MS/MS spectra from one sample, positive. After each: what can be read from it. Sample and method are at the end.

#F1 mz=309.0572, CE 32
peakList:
- [70.0654, 159, "C4H8N+"]
- [74.0060, 304, "C2H4NS+"]
- [84.0813, 44, "C5H10N+"]
- [116.0707, 999, "C5H10NO2+"]
- [130.0871, 34]
- [150.0172, 38]
- [161.0689, 28]
- [165.9993, 308, "C4H8NO2S2+"]
- [170.0818, 25]
- [171.0796, 46]
- [191.0802, 29]
- [200.0375, 366, "C8H10NO3S+"]
- [217.0642, 251, "C8H13N2O3S+ loss of C2H4O2S"]
- [218.8710, 39]
- [246.0256, 77, "C9H12NO3S2+ loss of CH5NO2"]
- [274.0206, 67, "C10H12NO4S2+ loss of H2O + NH3"]
- [291.1549, 26]
- [309.0551, 475, "precursor"]
C10H17N2O5S2+; most likely C10H16N2O5S2 as [M+H]+. No structure assigned. Retention 232 s.
Chance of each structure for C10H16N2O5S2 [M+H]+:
- 0.22 NC(CSSCC(=O)O)C(=O)N1CCCC1C(=O)O (in silico)
- 0.78 other

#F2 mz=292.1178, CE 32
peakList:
- [91.0541, 51, "C7H7+"]
- [99.0438, 87, "C5H7O2+"]
- [101.0237, 69, "C4H5O3+"]
- [117.0551, 82, "C5H9O3+"]
- [120.0809, 386, "C8H10N+"]
- [130.0647, 64, "C9H8N+"]
- [132.0804, 56, "C9H10N+"]
- [146.0967, 189, "C10H12N+"]
- [159.0918, 212]
- [170.0596, 44, "C11H8NO+"]
- [192.1019, 476, "C11H14NO2+"]
- [228.1007, 46]
- [244.0958, 128]
- [246.1125, 308, "C14H16NO3+ loss of CH2O2"]
- [264.1238, 45, "C14H18NO4+ loss of CO"]
- [274.1031, 49]
- [275.1019, 152]
- [292.1175, 999, "precursor"]
Ion formula C15H18NO5+; adduct and structure open. Retention 224 s.

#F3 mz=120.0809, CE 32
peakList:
- [55.9347, 8]
- [56.0497, 12, "C3H6N+ loss of C5H4"]
- [74.0601, 31]
- [78.9971, 9]
- [84.9598, 53]
- [88.9524, 12]
- [91.0543, 26, "C7H7+ loss of CH3N"]
- [92.0577, 7]
- [93.0127, 8]
- [93.0699, 67, "C7H9+ loss of HCN"]
- [97.0077, 10]
- [102.0549, 11]
- [103.0543, 220, "C8H7+ loss of NH3"]
- [104.0572, 6]
- [104.9484, 8]
- [106.9632, 7]
- [111.0236, 25]
- [120.0809, 999, "precursor"]
Ion formula C8H10N+; adduct and structure open. May be an in-source fragment. Retention 227 s.

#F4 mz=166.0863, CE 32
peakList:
- [84.9595, 36]
- [103.0546, 22]
- [104.9481, 33]
- [106.9638, 36]
- [110.0239, 35]
- [120.0809, 999, "C8H10N+ loss of CH2O2"]
- [131.0489, 37]
- [166.0861, 59, "precursor"]
Ion formula C9H12NO2+; adduct and structure open. Retention 237 s.

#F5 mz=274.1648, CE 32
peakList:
- [60.0808, 61, "C3H10N+"]
- [85.0285, 412, "C4H5O2+"]
- [85.0639, 23]
- [95.0485, 30, "C6H7O+"]
- [113.0597, 643, "C6H9O2+"]
- [123.1055, 22]
- [131.0701, 61, "C6H11O3+"]
- [144.1008, 52]
- [215.0909, 145, "C10H15O5+ loss of C3H9N"]
- [274.1645, 999, "precursor"]
Level 3: CAR 6:1;O | C13H23NO5 | [M+H]+. Retention 231 s.

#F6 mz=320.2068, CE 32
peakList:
- [60.0810, 79, "C3H10N+"]
- [70.0651, 20, "C4H8N+"]
- [72.0805, 19, "C4H10N+"]
- [84.0806, 28, "C5H10N+"]
- [85.0284, 448, "C4H5O2+"]
- [95.0855, 417, "C7H11+"]
- [110.0710, 56]
- [113.0961, 30, "C7H13O+"]
- [123.0807, 88, "C8H11O+"]
- [129.1028, 33]
- [141.0912, 110, "C8H13O2+"]
- [144.1015, 23, "C7H14NO2+"]
- [159.1009, 37, "C8H15O3+"]
- [199.0968, 12]
- [225.1119, 25, "C12H17O4+ loss of C3H13NO2"]
- [243.1222, 32, "C12H19O5+ loss of C3H11NO"]
- [320.2066, 999, "precursor"]
Level 3: CAR 8:0;O2 | C15H29NO6 | [M+H]+. Only the carbons, unsaturation and extra oxygens of the chain are known. Retention 229 s.

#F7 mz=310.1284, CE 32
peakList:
- [84.0810, 123, "C5H10N+"]
- [97.0284, 136, "C5H5O2+"]
- [110.0715, 124]
- [116.0710, 267, "C5H10NO2+"]
- [117.0740, 209]
- [120.0812, 487, "C8H10N+"]
- [132.0813, 321, "C9H10N+"]
- [136.0767, 220, "C8H10NO+"]
- [147.0764, 151]
- [166.0864, 413, "C9H12NO2+"]
- [178.0875, 162]
- [198.0908, 142, "C13H12NO+"]
- [244.0971, 347, "C14H14NO3+ loss of CH6O3"]
- [246.1141, 137]
- [264.1230, 749, "C14H18NO4+ loss of CH2O2"]
- [265.0407, 464]
- [292.1187, 788, "C15H18NO5+ loss of H2O"]
- [310.1278, 999, "precursor"]
Ion formula C15H20NO6+; adduct and structure open. Retention 234 s.

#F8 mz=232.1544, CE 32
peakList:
- [60.0810, 82, "C3H10N+"]
- [85.0284, 999, "C4H5O2+"]
- [143.0700, 39]
- [144.1022, 37, "C7H14NO2+ loss of C4H8O2"]
- [173.0810, 265, "C8H13O4+ loss of C3H9N"]
- [232.1543, 863, "precursor"]
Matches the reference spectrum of CAR 4:0: C11H22NO4, ion [M]+. Retention 234 s.

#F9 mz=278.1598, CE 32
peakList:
- [70.0653, 110, "C4H8N+"]
- [81.0698, 218, "C6H9+"]
- [84.0443, 116, "C4H6NO+"]
- [84.0811, 113, "C5H10N+"]
- [86.0964, 242, "C5H12N+"]
- [90.9470, 117]
- [112.1126, 125, "C7H14N+"]
- [137.0068, 97]
- [145.0734, 210]
- [205.9882, 287]
- [214.1441, 756, "C11H20NO3+ loss of CH2O2 + H2O"]
- [232.1546, 246, "C11H22NO4+ loss of CH2O2"]
- [242.1395, 453, "C12H20NO4+ loss of 2 H2O"]
- [260.1497, 999, "C12H22NO5+ loss of H2O"]
- [261.8859, 104]
C12H24NO6+; most likely C12H23NO6 as [M+H]+. No structure assigned. Retention 225 s.

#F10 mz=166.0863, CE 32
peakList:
- [84.9598, 22]
- [103.0545, 20, "C8H7+ loss of CH5NO2"]
- [104.9481, 27]
- [106.9638, 27]
- [120.0810, 999, "C8H10N+ loss of CH2O2"]
- [131.0493, 29, "C9H7O+ loss of H2O + NH3"]
- [166.0868, 57, "precursor"]
[M+H]+, C9H11NO2, NC(Cc1ccccc1)C(=O)O, Phenylalanine [level 2] May be an in-source fragment of F7. Retention 233 s.

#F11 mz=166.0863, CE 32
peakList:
- [103.0543, 23, "C8H7+ loss of CH5NO2"]
- [120.0809, 999, "C8H10N+ loss of CH2O2"]
- [131.0492, 31, "C9H7O+ loss of H2O + NH3"]
- [166.0864, 54, "precursor"]
[M+H]+, C9H11NO2, NC(Cc1ccccc1)C(=O)O, Phenylalanine [level 2]. Retention 229 s.

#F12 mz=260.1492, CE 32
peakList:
- [84.0809, 999, "C5H10N+"]
- [86.0967, 52, "C5H12N+"]
- [88.0393, 21]
- [101.1074, 66]
- [129.1024, 252]
- [130.0861, 37]
- [140.1077, 26]
- [145.0735, 65]
- [147.1129, 164]
- [183.9118, 41]
- [196.1340, 20]
- [213.9223, 20]
- [214.1440, 188, "C11H20NO3+ loss of CH2O2"]
- [227.9383, 30]
- [232.1546, 26]
- [242.1389, 151, "C12H20NO4+ loss of H2O"]
- [243.1711, 207]
- [260.1472, 92, "precursor"]
C12H22NO5+; most likely C12H21NO5 as [M+H]+. No structure assigned. Retention 234 s.

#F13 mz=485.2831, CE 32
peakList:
- [64.8933, 87]
- [72.0812, 424, "C4H10N+"]
- [84.0444, 237, "C4H6NO+"]
- [84.0805, 135, "C5H10N+"]
- [86.0969, 128, "C5H12N+"]
- [106.0022, 98]
- [110.0710, 626]
- [129.1015, 159, "C6H13N2O+"]
- [136.0762, 155, "C8H10NO+"]
- [195.0623, 999, "C8H12NaO4+"]
- [254.1358, 809, "C11H21NNaO4+"]
- [302.7782, 126]
Ion formula C22H42N2NaO8+; adduct and structure open. Retention 226 s.

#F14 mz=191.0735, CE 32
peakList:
- [71.0493, 999, "C4H7O+"]
- [78.9848, 408, "CH3O2S+"]
- [93.0002, 147, "C2H5O2S+ loss of C6H10O"]
- [96.9952, 250, "CH5O3S+ loss of C7H10"]
- [103.0209, 79, "C4H7OS+ loss of C4H8O2"]
- [108.9953, 256, "C2H5O3S+ loss of C6H10"]
- [111.0113, 283, "C2H7O3S+ loss of C6H8"]
- [116.9999, 111, "C4H5O2S+ loss of C4H10O"]
- [119.0157, 111, "C4H7O2S+ loss of C4H8O"]
- [131.0158, 314, "C5H7O2S+ loss of C3H8O"]
- [133.0316, 976, "C5H9O2S+ loss of C3H6O"]
- [137.0270, 233, "C4H9O3S+ loss of C4H6"]
- [144.9583, 80]
- [149.0276, 318, "C5H9O3S+ loss of C3H6"]
- [159.0476, 525, "C7H11O2S+ loss of CH4O"]
- [167.0369, 91]
- [173.0634, 79, "C8H13O2S+ loss of H2O"]
- [191.0738, 234, "precursor"]
Precursor ion composition C8H15O3S+; no structure assigned. Retention 231 s.

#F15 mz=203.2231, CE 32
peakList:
- [58.0655, 34, "C3H8N+"]
- [72.0805, 32, "C4H10N+"]
- [84.0808, 61, "C5H10N+"]
- [112.1121, 715]
- [126.0552, 37]
- [129.1388, 999, "C7H17N2+ from *CCCCNCCCN"]
- [158.1181, 26]
- [170.9901, 33]
- [185.0052, 25]
- [189.0007, 104]
- [203.2225, 215, "precursor"]
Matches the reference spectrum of Spermine. Formula C10H26N4, ion [M+H]+, structure NCCCNCCCCNCCCN. Retention 232 s.

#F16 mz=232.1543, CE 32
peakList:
- [60.0811, 84, "C3H10N+"]
- [85.0285, 999, "C4H5O2+"]
- [144.1023, 26, "C7H14NO2+ loss of C4H8O2"]
- [173.0808, 252, "C8H13O4+ loss of C3H9N"]
- [232.1544, 774, "precursor"]
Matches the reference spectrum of CAR 4:0: C11H22NO4, ion [M]+. Branching and the place of the chain on the backbone are not determined. Retention 230 s.

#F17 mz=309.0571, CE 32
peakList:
- [70.0652, 159, "C4H8N+"]
- [74.0059, 332, "C2H4NS+"]
- [84.0447, 160, "C4H6NO+"]
- [84.0814, 37]
- [107.0490, 34]
- [116.0707, 999, "C5H10NO2+"]
- [130.0504, 212, "C5H8NO3+"]
- [134.0602, 105, "C8H8NO+"]
- [136.0757, 77, "C8H10NO+"]
- [165.9990, 278, "C4H8NO2S2+"]
- [200.0379, 356, "C8H10NO3S+"]
- [202.0863, 35]
- [217.0639, 257, "C8H13N2O3S+ loss of C2H4O2S"]
- [218.8679, 50]
- [246.0242, 81]
- [274.0204, 78, "C10H12NO4S2+ loss of H2O + NH3"]
- [291.1543, 38]
- [309.0542, 438, "precursor"]
C10H17N2O5S2+; most likely C10H16N2O5S2 as [M+H]+. No structure assigned. Retention 228 s.
Chance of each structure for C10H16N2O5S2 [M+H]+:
- 0.22 NC(CSSCC(=O)O)C(=O)N1CCCC1C(=O)O (in silico)
- 0.78 other

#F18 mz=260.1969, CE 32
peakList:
- [84.0809, 999, "C5H10N+"]
- [86.0966, 37, "C5H12N+"]
- [101.1074, 62, "C5H13N2+"]
- [129.1024, 266, "C6H13N2O+"]
- [130.0865, 41, "C6H12NO2+"]
- [147.1130, 152, "C6H15N2O2+"]
- [214.1443, 39]
- [242.1388, 37]
- [243.1713, 205, "C12H23N2O3+ loss of NH3"]
- [260.1975, 547, "precursor"]
H-Lys-Leu-OH, C12H25N3O3, [M+H]+, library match (level 2). SMILES CC(C)CC(NC(=O)C(N)CCCCN)C(=O)O The spectrum does not separate it from Lysyl-Isoleucine (CCC(C)C(NC(=O)C(N)CCCCN)C(=O)O). Retention 235 s.

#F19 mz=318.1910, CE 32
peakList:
- [60.0810, 46, "C3H10N+"]
- [69.0698, 90, "C5H9+"]
- [84.0808, 187, "C5H10N+"]
- [85.0285, 262, "C4H5O2+"]
- [93.0700, 52, "C7H9+"]
- [97.0648, 74, "C6H9O+"]
- [110.0718, 59]
- [111.0801, 62, "C7H11O+"]
- [115.0754, 189, "C6H11O2+"]
- [139.0755, 72, "C8H11O2+"]
- [144.1017, 41, "C7H14NO2+"]
- [145.0502, 64, "C6H9O4+"]
- [241.1074, 149, "C12H17O5+ loss of C3H11NO"]
- [264.1830, 52]
- [272.1786, 47]
- [286.1797, 117]
- [295.1849, 39]
- [318.1918, 999, "precursor"]
Lipid: CAR 8:1;O2 (C15H27NO6, [M+H]+). Retention 229 s.

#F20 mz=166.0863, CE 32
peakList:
- [103.0544, 23]
- [120.0809, 999, "C8H10N+ loss of CH2O2"]
- [131.0490, 36]
Ion formula C9H12NO2+; adduct and structure open. Retention 225 s.

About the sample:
Organism: Homo sapiens
Mass spectrometer: Thermo Q Exactive HF-X Orbitrap
Clinical group: normal semen quality
Material: seminal plasma
Birth outcome: Not-live birth
This injection: seminal quality: NSQ
Data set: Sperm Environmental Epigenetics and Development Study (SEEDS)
